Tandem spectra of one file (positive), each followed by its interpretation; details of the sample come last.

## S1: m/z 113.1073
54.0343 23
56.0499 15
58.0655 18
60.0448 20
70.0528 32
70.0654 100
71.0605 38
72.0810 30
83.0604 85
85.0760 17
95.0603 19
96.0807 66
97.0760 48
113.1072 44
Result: Ion C6H13N2+, likely [M+H]+ of C6H12N2; structure open. Confidence 0.93. It comes off at 434 s.
Peak assignments: 54.0343 C3H4N+ loss of C3H9N; 56.0499 C3H6N+ loss of C3H7N; 58.0655 C3H8N+ loss of C3H5N; 70.0654 C4H8N+ loss of C2H5N; 71.0605 C3H7N2+ loss of C3H6; 72.0810 C4H10N+ loss of C2H3N; 83.0604 C4H7N2+ loss of C2H6; 85.0760 C4H9N2+ loss of C2H4; 96.0807 C6H10N+ loss of NH3; 97.0760 C5H9N2+ loss of CH4; 113.1072 C6H13N2+ (precursor)

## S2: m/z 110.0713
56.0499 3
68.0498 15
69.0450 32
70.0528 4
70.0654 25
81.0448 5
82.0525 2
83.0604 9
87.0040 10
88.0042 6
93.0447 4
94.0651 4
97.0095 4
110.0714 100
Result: The ion is C5H8N3+. Confidence 1.00. It comes off at 436 s.
Peak assignments: 56.0499 C3H6N+ loss of C2H2N2; 68.0498 C4H6N+ loss of CH2N2; 69.0450 C3H5N2+ loss of C2H3N; 70.0654 C4H8N+ loss of CN2; 81.0448 C4H5N2+ loss of CH3N; 83.0604 C4H7N2+ loss of HCN; 93.0447 C5H5N2+ loss of NH3; 110.0714 C5H8N3+ (precursor)

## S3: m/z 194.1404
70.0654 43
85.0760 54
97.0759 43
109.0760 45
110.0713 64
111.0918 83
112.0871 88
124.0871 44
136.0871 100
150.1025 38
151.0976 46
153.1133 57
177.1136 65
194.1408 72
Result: The ion is C9H16N5+. Confidence 0.99. It comes off at 441 s.
Peak assignments: 70.0654 C4H8N+; 85.0760 C4H9N2+; 97.0759 C5H9N2+ loss of C4H7N3; 109.0760 C6H9N2+ loss of C3H7N3; 110.0713 C5H8N3+ loss of C4H8N2; 111.0918 C6H11N2+ loss of C3H5N3; 112.0871 C5H10N3+ loss of C4H6N2; 124.0871 C6H10N3+ loss of C3H6N2; 136.0871 C7H10N3+ loss of C2H6N2; 150.1025 C8H12N3+ loss of CH4N2; 151.0976 C7H11N4+ loss of C2H5N; 153.1133 C7H13N4+ loss of C2H3N; 194.1408 C9H16N5+ (precursor)

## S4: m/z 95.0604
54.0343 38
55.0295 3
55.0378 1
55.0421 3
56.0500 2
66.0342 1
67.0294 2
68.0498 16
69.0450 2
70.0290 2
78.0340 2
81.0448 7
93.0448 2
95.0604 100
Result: The ion is C5H7N2+. Confidence 0.92. It comes off at 449 s.
Peak assignments: 54.0343 C3H4N+ loss of C2H3N; 55.0295 C2H3N2+ loss of C3H4; 56.0500 C3H6N+ loss of C2HN; 67.0294 C3H3N2+ loss of C2H4; 68.0498 C4H6N+ loss of HCN; 69.0450 C3H5N2+ loss of C2H2; 78.0340 C5H4N+ loss of NH3; 81.0448 C4H5N2+ loss of CH2; 95.0604 C5H7N2+ (precursor)

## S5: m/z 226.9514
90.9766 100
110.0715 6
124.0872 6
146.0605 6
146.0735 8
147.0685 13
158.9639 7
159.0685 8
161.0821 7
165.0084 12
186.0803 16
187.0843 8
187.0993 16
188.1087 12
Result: Unknown. It comes off at 449 s.

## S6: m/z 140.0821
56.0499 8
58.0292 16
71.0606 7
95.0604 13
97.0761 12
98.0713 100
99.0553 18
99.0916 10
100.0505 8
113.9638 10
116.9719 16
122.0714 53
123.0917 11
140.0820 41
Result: Ion C6H10N3O+, likely [M+H]+ of C6H9N3O; structure open. Confidence 0.85. It comes off at 450 s.
Peak assignments: 56.0499 C3H6N+ loss of C3H4N2O; 58.0292 C2H4NO+ loss of C4H6N2; 71.0606 C3H7N2+ loss of C3H3NO; 95.0604 C5H7N2+ loss of CH3NO; 97.0761 C5H9N2+ loss of HNCO; 98.0713 C4H8N3+ loss of C2H2O; 99.0553 C4H7N2O+ loss of C2H3N; 100.0505 C3H6N3O+ loss of C3H4; 122.0714 C6H8N3+ loss of H2O; 140.0820 C6H10N3O+ (precursor)

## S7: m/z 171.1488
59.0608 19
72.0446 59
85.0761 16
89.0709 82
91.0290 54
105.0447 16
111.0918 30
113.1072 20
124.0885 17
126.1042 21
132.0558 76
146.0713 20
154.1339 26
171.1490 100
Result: Ion C9H19N2O+, likely [M+H]+ of C9H18N2O; structure open. Confidence 0.97. It comes off at 451 s.
Peak assignments: 59.0608 C2H7N2+; 72.0446 C3H6NO+ loss of C6H13N; 85.0761 C4H9N2+ loss of C5H10O; 89.0709 C3H9N2O+ loss of C6H10; 111.0918 C6H11N2+ loss of C3H8O; 113.1072 C6H13N2+ loss of C3H6O; 171.1490 C9H19N2O+ (precursor)
Chance of each structure for C9H18N2O [M+H]+: 3-Cyclohexyl-1,1-dimethylurea, CN(C)C(=O)NC1CCCCC1 0.14; not listed 0.86

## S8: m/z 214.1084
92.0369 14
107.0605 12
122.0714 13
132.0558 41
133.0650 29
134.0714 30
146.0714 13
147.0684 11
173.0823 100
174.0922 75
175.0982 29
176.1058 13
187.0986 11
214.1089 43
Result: The ion is C11H12N5+. Confidence 0.96. It comes off at 452 s.
Peak assignments: 92.0369 C5H4N2+•; 107.0605 C6H7N2+; 122.0714 C6H8N3+ loss of C5H4N2; 132.0558 C7H6N3+ loss of C4H6N2; 134.0714 C7H8N3+ loss of C4H4N2; 146.0714 C8H8N3+ loss of C3H4N2; 173.0823 C9H9N4+ loss of C2H3N; 187.0986 C10H11N4+ loss of HCN; 214.1089 C11H12N5+ (precursor)

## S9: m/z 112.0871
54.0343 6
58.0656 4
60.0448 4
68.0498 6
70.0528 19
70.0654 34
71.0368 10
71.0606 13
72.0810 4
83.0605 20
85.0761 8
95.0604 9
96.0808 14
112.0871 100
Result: The ion is C5H10N3+. Confidence 1.00. It comes off at 457 s.
Peak assignments: 54.0343 C3H4N+ loss of C2H6N2; 58.0656 C3H8N+ loss of C2H2N2; 68.0498 C4H6N+ loss of CH4N2; 70.0654 C4H8N+ loss of CH2N2; 71.0606 C3H7N2+ loss of C2H3N; 72.0810 C4H10N+ loss of CN2; 83.0605 C4H7N2+ loss of CH3N; 85.0761 C4H9N2+ loss of HCN; 95.0604 C5H7N2+ loss of NH3; 112.0871 C5H10N3+ (precursor)

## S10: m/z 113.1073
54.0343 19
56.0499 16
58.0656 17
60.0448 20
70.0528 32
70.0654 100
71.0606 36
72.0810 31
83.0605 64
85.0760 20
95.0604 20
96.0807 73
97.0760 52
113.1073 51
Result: The ion is C6H13N2+. Confidence 1.00. It comes off at 458 s.
Peak assignments: 54.0343 C3H4N+ loss of C3H9N; 56.0499 C3H6N+ loss of C3H7N; 58.0656 C3H8N+ loss of C3H5N; 70.0654 C4H8N+ loss of C2H5N; 71.0606 C3H7N2+ loss of C3H6; 72.0810 C4H10N+ loss of C2H3N; 83.0605 C4H7N2+ loss of C2H6; 85.0760 C4H9N2+ loss of C2H4; 96.0807 C6H10N+ loss of NH3; 97.0760 C5H9N2+ loss of CH4; 113.1073 C6H13N2+ (precursor)

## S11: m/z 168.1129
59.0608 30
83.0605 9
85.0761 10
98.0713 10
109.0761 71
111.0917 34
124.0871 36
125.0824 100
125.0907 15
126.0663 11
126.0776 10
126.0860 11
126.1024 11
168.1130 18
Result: The ion is C8H14N3O+. Confidence 0.99. It comes off at 465 s.
Peak assignments: 59.0608 C2H7N2+; 83.0605 C4H7N2+ loss of C4H7NO; 85.0761 C4H9N2+ loss of C4H5NO; 98.0713 C4H8N3+ loss of C4H6O; 109.0761 C6H9N2+ loss of C2H5NO; 111.0917 C6H11N2+ loss of C2H3NO; 124.0871 C6H10N3+ loss of C2H4O; 126.0663 C5H8N3O+ loss of C3H6; 126.1024 C6H12N3+ loss of C2H2O; 168.1130 C8H14N3O+ (precursor)

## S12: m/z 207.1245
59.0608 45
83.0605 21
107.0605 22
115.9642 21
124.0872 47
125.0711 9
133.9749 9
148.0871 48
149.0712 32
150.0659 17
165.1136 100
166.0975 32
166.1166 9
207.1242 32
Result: The ion is C10H15N4O+. Confidence 1.00. It comes off at 465 s.
Peak assignments: 59.0608 C2H7N2+; 83.0605 C4H7N2+; 107.0605 C6H7N2+; 124.0872 C6H10N3+ loss of C4H5NO; 125.0711 C6H9N2O+ loss of C4H6N2; 148.0871 C8H10N3+ loss of C2H5NO; 149.0712 C8H9N2O+ loss of C2H6N2; 150.0659 C7H8N3O+ loss of C3H7N; 165.1136 C8H13N4+ loss of C2H2O; 166.0975 C8H12N3O+ loss of C2H3N; 207.1242 C10H15N4O+ (precursor)

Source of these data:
Source: Mus musculus
Mass spectrometer: Q Exactive
Treatment: air (control)
Genotype: Ldlr knockout
Health: healthy
Material: feces
Method: RPLC positive mode Q Exactive
Medium: high-fat diet
Time: age 15.5 weeks
Study: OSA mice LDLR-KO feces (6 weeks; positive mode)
